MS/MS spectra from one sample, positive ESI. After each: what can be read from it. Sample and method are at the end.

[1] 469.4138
+++ above 40% of base peak at m/z 451.4027 [C31H51N2+ (H2O lost)].
++ 10-40% at m/z 452.3874 [C31H50NO+ (NH3 lost)]	450.7834	393.3874.
+ below 10% at m/z 441.3824 [C29H49N2O+ (C2H4 lost)]	433.2467	427.4859	423.4771	413.2279	409.4613	401.3662	345.3591.
Call: Ion formula C31H53N2O+; adduct and structure open. Estimated probability 0.96. Eluted at 1087 s.
Chance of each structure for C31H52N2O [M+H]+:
- CC(C)CCCC(C)CCCC(C)CCCC(C)(O)C#CCN1CCCCC1c1cccnc1 19%
- not listed 81%

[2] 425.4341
+++ above 40% of base peak at m/z 389.4134 [C28H53+ (2 H2O lost)]	123.1164 [C9H15+]	111.1164 [C8H15+]	109.1007 [C8H13+]	97.1006 [C7H13+]	95.0850 [C7H11+].
++ 10-40% at m/z 407.4237 [C28H55O+ (H2O lost)]	221.0805	165.1635 [C12H21+]	151.1478 [C11H19+]	137.1322 [C10H17+]	125.1321 [C9H17+]	99.0798 [C6H11O+].
+ below 10% at m/z 425.4328 [C28H57O2+ (precursor)]	407.3622	277.2885	253.2532 [C17H33O+]	249.2576	225.2208 [C15H29O+]	221.2254 [C16H29+]	211.2065	207.2107 [C15H27+]	193.1950 [C14H25+]	179.1788 [C13H23+]	127.1113 [C8H15O+]	113.0957 [C7H13O+].
Call: C28H57O2+; most likely C28H56O2 as [M+H]+. No structure assigned. Class: Fatty Acyls. Estimated probability 0.99. Eluted at 1088 s.

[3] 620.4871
+++ above 40% of base peak at m/z 191.1791 [C14H23+]	163.1478 [C12H19+]	149.1321 [C11H17+]	137.1323 [C10H17+]	135.1165 [C10H15+]	130.0495 [C5H8NO3+]	123.1165 [C9H15+]	118.0495 [C4H8NO3+]	109.1008 [C8H13+]	95.0850 [C7H11+].
++ 10-40% at m/z 602.4779 [C37H64NO5+ (H2O lost)]	584.4638 [C37H62NO4+ (2 H2O lost)]	566.4537 [C37H60NO3+ (3 H2O lost)]	548.4455 [C37H58NO2+ (H8O4 lost)]	491.4241 [C35H55O+]	473.4135 [C35H53+]	395.3657 [C29H47+]	281.2257 [C21H29+]	267.2110 [C20H27+]	241.1956 [C18H25+]	231.2104 [C17H27+]	217.1944 [C16H25+]	205.1949 [C15H25+]	203.1792 [C15H23+]	199.1477 [C15H19+]	193.1941 [C14H25+]	189.1632 [C14H21+]	187.1475 [C14H19+]	177.1635 [C13H21+]	175.1480 [C13H19+]	161.1323 [C12H17+]	160.0600 [C6H10NO4+]	159.1165 [C12H15+]	147.1165 [C11H15+]	121.1010 [C9H13+]	107.0852 [C8H11+].
Call: C37H66NO6+; most likely C37H65NO6 as [M+H]+. No structure assigned. Estimated probability 0.98. Eluted at 1098 s.

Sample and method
Source given for the study: soil microbial community
Acquired on: LTQ Orbitrap Velos Pro
Run details: treatment: dry soil, no rewetting; time: 0 min after wet-up; method: LC-MS/MS positive mode, reversed-phase lipidomics; material: arid grassland soil
Title: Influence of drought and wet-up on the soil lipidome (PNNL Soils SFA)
